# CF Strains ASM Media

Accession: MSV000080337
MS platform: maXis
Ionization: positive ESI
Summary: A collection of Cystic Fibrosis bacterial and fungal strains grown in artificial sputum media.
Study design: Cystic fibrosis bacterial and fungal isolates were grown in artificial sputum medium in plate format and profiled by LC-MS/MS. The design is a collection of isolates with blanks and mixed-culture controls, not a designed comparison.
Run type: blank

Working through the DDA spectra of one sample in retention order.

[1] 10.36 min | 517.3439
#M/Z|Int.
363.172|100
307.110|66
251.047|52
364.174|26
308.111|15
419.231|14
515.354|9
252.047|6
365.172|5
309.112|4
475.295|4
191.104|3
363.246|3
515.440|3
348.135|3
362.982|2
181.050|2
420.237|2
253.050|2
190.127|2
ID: C31H50O4P+; most likely C31H49O4P as [M+H]+. No structure assigned. Likely class: Organic phosphoric acids and derivatives. Confidence 0.94.
Peaks:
  419.231: C24H36O4P+ (loss of C7H14)
  363.172: C20H28O4P+
  307.110: C16H20O4P+
  251.047: C12H12O4P+
Candidates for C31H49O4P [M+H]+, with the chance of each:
  CC(C)OP(=O)(Oc1ccc(C(C)(C)C)cc1C(C)(C)C)Oc1ccc(C(C)(C)C)cc1C(C)(C)C (in silico) 0.14
  CCCOP(=O)(Oc1ccc(C(C)(C)C)cc1C(C)(C)C)Oc1ccc(C(C)(C)C)cc1C(C)(C)C (in silico) 0.06
  other 0.80

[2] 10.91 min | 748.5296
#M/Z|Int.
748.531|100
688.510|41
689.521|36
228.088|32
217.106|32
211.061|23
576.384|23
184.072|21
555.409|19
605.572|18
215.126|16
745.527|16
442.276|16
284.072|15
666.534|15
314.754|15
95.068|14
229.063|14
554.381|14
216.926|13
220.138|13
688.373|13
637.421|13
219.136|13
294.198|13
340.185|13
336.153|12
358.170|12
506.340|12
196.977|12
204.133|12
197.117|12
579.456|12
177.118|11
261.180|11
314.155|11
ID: Formula only (level 4): ion C43H75NO7P+; adduct uncertain.
Peaks:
  748.531: C43H75NO7P+ precursor
  688.510: C41H71NO5P+ (loss of C2H4O2)
  637.421: C36H62O7P+
  576.384: C33H55NO5P+
  506.340: C29H49NO4P+
  314.155: C22H20NO+
  219.136: C14H19O2+
  215.126: C11H19O4+
  197.117: C11H17O3+

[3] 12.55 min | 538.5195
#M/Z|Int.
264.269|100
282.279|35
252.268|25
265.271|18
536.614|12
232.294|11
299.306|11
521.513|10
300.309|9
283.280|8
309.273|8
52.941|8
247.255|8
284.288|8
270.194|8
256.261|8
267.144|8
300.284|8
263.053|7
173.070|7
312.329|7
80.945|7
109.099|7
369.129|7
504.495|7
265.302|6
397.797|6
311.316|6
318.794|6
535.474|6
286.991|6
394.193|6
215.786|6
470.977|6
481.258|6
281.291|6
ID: ceramide; Cer 18:1;O2/16:0; C34H67NO3; [M+H]+. Double-bond positions are not determined.
Peaks:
  282.279: C18H36NO+
  264.269: C18H34N+
  252.268: C17H34N+

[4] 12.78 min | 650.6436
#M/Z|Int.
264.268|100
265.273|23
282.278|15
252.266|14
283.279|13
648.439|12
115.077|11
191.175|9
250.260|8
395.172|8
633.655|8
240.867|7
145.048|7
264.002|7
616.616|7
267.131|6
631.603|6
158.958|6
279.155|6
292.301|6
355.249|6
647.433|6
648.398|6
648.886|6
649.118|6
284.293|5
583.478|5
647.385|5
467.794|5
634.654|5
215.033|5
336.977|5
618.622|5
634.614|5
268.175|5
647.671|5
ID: Lipid: Cer 18:1;O2/24:0 (C42H83NO3, [M+H]+). Double-bond positions are not determined.
Peaks:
  634.614: C41H80NO3+ (loss of CH4)
  618.622: C41H80NO2+ (loss of CH4O)
  292.301: C20H38N+
  284.293: C18H38NO+
  282.278: C18H36NO+
  264.268: C18H34N+
